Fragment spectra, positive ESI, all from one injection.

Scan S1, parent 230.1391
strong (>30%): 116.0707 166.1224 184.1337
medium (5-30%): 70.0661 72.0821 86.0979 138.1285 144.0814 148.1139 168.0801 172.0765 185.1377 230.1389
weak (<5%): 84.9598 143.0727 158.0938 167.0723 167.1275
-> Ion C11H20NO4+, likely [M+H]+ of C11H19NO4; structure open. Likely class: Carboxylic acids and derivatives. tR 184 s.

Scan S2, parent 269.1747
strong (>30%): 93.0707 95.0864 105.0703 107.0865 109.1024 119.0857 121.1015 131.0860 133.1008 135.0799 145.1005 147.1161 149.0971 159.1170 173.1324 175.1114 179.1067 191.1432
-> The ion is C15H25O4+. Likely class: Prenol lipids. tR 210 s.
Ranked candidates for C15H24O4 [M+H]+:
  Deoxydihydro-artemisinin, CC1CCC2C(C)C(O)OC3OC4(C)CCC1C32O4: 0.06
  CC1CCC2C(C)COC3OC4(C)CCC1C32OO4: 0.04
  not listed: 0.90

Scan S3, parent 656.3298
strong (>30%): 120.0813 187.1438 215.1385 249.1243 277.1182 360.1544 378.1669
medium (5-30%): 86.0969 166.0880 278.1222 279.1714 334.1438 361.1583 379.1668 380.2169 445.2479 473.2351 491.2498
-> Ion C33H46N5O9+, likely [M+H]+ of C33H45N5O9; structure open. Likely class: Carboxylic acids and derivatives. tR 261 s.
Ranked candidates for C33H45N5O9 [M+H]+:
  CCC(C)C(NC(=O)C(NC(=O)C(CCC(=O)O)NC(=O)C(N)Cc1ccccc1)C(C)O)C(=O)NC(Cc1ccccc1)C(=O)O (in silico): 0.12
  CC(C)CC(NC(=O)C(NC(=O)C(CCC(=O)O)NC(=O)C(N)Cc1ccccc1)C(C)O)C(=O)NC(Cc1ccccc1)C(=O)O (in silico): 0.07
  not listed: 0.81

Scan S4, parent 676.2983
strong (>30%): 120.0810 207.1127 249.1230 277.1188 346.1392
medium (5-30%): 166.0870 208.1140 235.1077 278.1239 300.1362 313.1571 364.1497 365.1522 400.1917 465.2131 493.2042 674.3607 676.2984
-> Main product ions: 277.1188 C14H17N2O4+, 207.1127 C11H15N2O2+, 120.0810 C8H10N+. Ion C35H42N5O9+, likely [M+H]+ of C35H41N5O9; structure open. Likely class: Carboxylic acids and derivatives. tR 262 s.
Ranked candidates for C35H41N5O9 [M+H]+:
  NC(Cc1ccccc1)C(=O)NC(CCC(=O)O)C(=O)NC(CO)C(=O)NC(Cc1ccccc1)C(=O)NC(Cc1ccccc1)C(=O)O (in silico): 0.19
  NC(CO)C(=O)NC(Cc1ccccc1)C(=O)NC(CCC(=O)O)C(=O)NC(Cc1ccccc1)C(=O)NC(Cc1ccccc1)C(=O)O (in silico): 0.03
  not listed: 0.78

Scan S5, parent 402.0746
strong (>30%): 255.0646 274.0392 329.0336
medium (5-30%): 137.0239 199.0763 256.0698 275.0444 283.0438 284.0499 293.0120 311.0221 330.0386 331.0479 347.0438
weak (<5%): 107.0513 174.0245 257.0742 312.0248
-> Formula C16H14F3N3O4S ([M+H]+), rings plus double bonds: 10. No structure assigned. tR 265 s.

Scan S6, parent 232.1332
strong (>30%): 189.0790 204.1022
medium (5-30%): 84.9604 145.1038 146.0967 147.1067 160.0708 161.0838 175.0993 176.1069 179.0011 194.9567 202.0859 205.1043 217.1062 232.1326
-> Main product ions: 204.1022 C12H14NO2+, 176.1069 C11H14NO+, 146.0967 C10H12N+. The ion is C14H18NO2+. tR 313 s.
Ranked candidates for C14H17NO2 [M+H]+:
  6-ethoxy-2,2,4-trimethylquinolin-8-one, CCOC1=CC(=O)C2=NC(C)(C)C=C(C)C2=C1: 0.16
  not listed: 0.84

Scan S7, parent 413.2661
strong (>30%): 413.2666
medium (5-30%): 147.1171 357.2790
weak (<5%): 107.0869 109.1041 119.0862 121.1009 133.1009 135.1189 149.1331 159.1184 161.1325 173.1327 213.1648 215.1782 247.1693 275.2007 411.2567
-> Tentative composition C24H38NaO4+. Likely class: Steroids and steroid derivatives. tR 351 s.

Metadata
Organism or sample type: Acinonyx jubatus
Instrument: maXis
This injection: method: C18 positive ESI maXis; material: feces; health: unhealthy; treatment: original diet (Special Beef)
Study: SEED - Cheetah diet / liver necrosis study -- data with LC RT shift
